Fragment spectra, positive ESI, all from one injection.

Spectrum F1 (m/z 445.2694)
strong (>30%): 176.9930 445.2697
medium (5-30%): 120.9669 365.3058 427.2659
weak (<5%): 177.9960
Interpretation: C21H43NaO6P+; most likely C21H43O6P as [M+Na]+. No structure assigned. Confidence 0.96. Retention 523 s.
Peaks: 176.9930 C3H7NaO5P+; 445.2697 precursor

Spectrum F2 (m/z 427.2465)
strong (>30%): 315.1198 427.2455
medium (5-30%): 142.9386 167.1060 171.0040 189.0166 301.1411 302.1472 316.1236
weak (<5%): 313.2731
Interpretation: C24H36NaO5+; most likely C24H36O5 as [M+Na]+. No structure assigned. Class: Benzene and substituted derivatives. Confidence 0.96. Retention 479 s.
Peaks: 167.1060 C10H15O2+; 189.0166 C8H6NaO4+; 301.1411 C16H22NaO4+ (C8H14O lost); 315.1198 C16H20NaO5+ (C8H16 lost); 427.2455 precursor
Chance of each structure for C24H36O5 [M+Na]+: CCCCC(CC)COC(=O)c1ccccc1C(=O)OCC(CC)CCC(C)=O (in silico) 8%; 2-O-octanoyl 1-O-octyl benzene-1,2-dicarboxylate, CCCCCCCCOC(=O)c1ccccc1C(=O)OC(=O)CCCCCCC 5%; none of these 87%

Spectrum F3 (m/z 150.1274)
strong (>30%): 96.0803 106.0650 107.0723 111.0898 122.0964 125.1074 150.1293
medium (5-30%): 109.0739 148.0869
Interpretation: Ion formula C10H16N+; adduct and structure open. Confidence 1.00. Retention 744 s.
Peaks: 96.0803 C6H10N+ (C4H6 lost); 106.0650 C7H8N+ (C3H8 lost); 107.0723 C7H9N+•; 122.0964 C8H12N+ (C2H4 lost); 150.1293 precursor

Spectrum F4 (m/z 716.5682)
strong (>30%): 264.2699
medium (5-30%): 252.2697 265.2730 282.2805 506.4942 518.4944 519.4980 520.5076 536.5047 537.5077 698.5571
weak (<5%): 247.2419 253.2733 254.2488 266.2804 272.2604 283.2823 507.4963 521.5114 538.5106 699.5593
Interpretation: C40H78NO9+; most likely C40H77NO9 as [M+H]+. No structure assigned. Class: Sphingolipids. Confidence 1.00. Retention 584 s.
Peaks: 252.2697 C17H34N+; 264.2699 C18H34N+; 282.2805 C18H36NO+; 506.4942 C33H64NO2+; 518.4944 C34H64NO2+ (C6H14O7 lost); 520.5076 C34H66NO2+ (C6H12O7 lost); 536.5047 C34H66NO3+ (C6H12O6 lost); 698.5571 C40H76NO8+ (H2O lost)

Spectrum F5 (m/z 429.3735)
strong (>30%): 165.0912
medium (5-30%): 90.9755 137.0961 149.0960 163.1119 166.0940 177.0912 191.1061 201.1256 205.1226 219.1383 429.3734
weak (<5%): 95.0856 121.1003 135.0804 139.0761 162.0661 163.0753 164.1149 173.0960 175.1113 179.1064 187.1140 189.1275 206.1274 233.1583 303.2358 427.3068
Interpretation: Ion formula C29H49O2+; adduct and structure open. Class: Prenol lipids. Confidence 0.98. Retention 610 s.
Peaks: 137.0961 C9H13O+; 139.0761 C8H11O2+; 149.0960 C10H13O+; 163.1119 C11H15O+; 165.0912 C10H13O2+; 173.0960 C12H13O+; 175.1113 C12H15O+; 177.0912 C11H13O2+; 191.1061 C12H15O2+; 205.1226 C13H17O2+; 219.1383 C14H19O2+; 429.3734 precursor
Chance of each structure for C29H48O2 [M+H]+: Cc1c(C)c2c(c(C)c1O)CCC(C)(C=CCC(C)CCCC(C)CCCC(C)C)O2 26%; none of these 74%

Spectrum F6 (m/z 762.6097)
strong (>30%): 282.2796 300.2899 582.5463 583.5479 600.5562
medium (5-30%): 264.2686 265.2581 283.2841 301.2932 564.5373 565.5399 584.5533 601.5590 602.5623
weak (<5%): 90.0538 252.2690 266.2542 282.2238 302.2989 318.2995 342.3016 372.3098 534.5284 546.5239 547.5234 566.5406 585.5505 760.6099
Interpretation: C42H84NO10+; most likely C42H83NO10 as [M+H]+. No structure assigned. Class: Sphingolipids. Confidence 0.99. Retention 599 s.
Peaks: 252.2690 C17H34N+; 264.2686 C18H34N+; 282.2796 C18H36NO+; 300.2899 C18H38NO2+; 318.2995 C18H40NO3+; 342.3016 C20H40NO3+; 564.5373 C36H70NO3+ (C6H14O7 lost); 582.5463 C36H72NO4+ (C6H12O6 lost); 600.5562 C36H74NO5+ (C6H10O5 lost)

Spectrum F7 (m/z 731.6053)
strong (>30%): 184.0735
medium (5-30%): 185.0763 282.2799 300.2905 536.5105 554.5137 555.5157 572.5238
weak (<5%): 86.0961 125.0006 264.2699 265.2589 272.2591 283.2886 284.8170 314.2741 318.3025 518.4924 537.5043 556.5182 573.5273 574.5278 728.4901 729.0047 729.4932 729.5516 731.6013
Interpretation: [M+H]+ of SM 36:1;O2, C41H83N2O6P (rule-based lipid annotation). Retention 566 s.
Peaks: 184.0735 C5H15NO4P+; 264.2699 C18H34N+; 272.2591 C16H34NO2+; 282.2799 C18H36NO+; 300.2905 C18H38NO2+; 731.6013 precursor

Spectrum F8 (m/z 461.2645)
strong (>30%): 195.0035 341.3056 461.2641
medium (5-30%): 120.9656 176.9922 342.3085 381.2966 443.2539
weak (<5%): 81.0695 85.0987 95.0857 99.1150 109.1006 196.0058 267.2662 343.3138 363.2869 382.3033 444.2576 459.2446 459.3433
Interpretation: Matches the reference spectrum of LPA 18:0: C21H43O7P, ion [M+Na]+. The spectrum gives chain length, not branching or attachment site. (lysophosphatidic acid). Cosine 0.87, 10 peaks. Retention 502 s.
Peaks: 95.0857 C7H11+; 109.1006 C8H13+; 176.9922 C3H7NaO5P+; 195.0035 C3H9NaO6P+; 363.2869 C21H40NaO3+ (H3PO4 lost); 381.2966 C21H42NaO4+ (HPO3 lost); 443.2539 C21H41NaO6P+ (H2O lost); 461.2641 precursor

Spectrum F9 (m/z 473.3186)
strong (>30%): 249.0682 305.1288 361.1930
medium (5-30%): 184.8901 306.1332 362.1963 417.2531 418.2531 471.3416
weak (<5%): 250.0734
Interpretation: C29H46O3P+; most likely C29H45O3P as [M+H]+. No structure assigned. Class: Benzene and substituted derivatives. Confidence 0.94. Retention 563 s.
Peaks: 249.0682 C13H14O3P+; 305.1288 C17H22O3P+ (C12H24 lost); 361.1930 C21H30O3P+ (C8H16 lost); 417.2531 C25H38O3P+ (C4H8 lost)
Chance of each structure for C29H45O3P [M+H]+: CC(C)(C)c1ccc(OP(C)(=O)Oc2ccc(C(C)(C)C)cc2C(C)(C)C)c(C(C)(C)C)c1 25%; bis(2,4-ditert-butylphenyl) methyl phosphite, COP(Oc1ccc(C(C)(C)C)cc1C(C)(C)C)Oc1ccc(C(C)(C)C)cc1C(C)(C)C 14%; Cc1cc(C(C)(C)C)c(OP(O)Oc2ccc(C(C)(C)C)cc2C(C)(C)C)c(C(C)(C)C)c1 11%; none of these 50%

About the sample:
Sample origin: Kyphosus hawaiiensis
MS platform: maXis
Preparation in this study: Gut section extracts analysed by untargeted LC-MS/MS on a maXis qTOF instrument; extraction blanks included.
Setting: wild-caught
Treatment: wild diet
Material: gut (foregut or midgut)
Dataset: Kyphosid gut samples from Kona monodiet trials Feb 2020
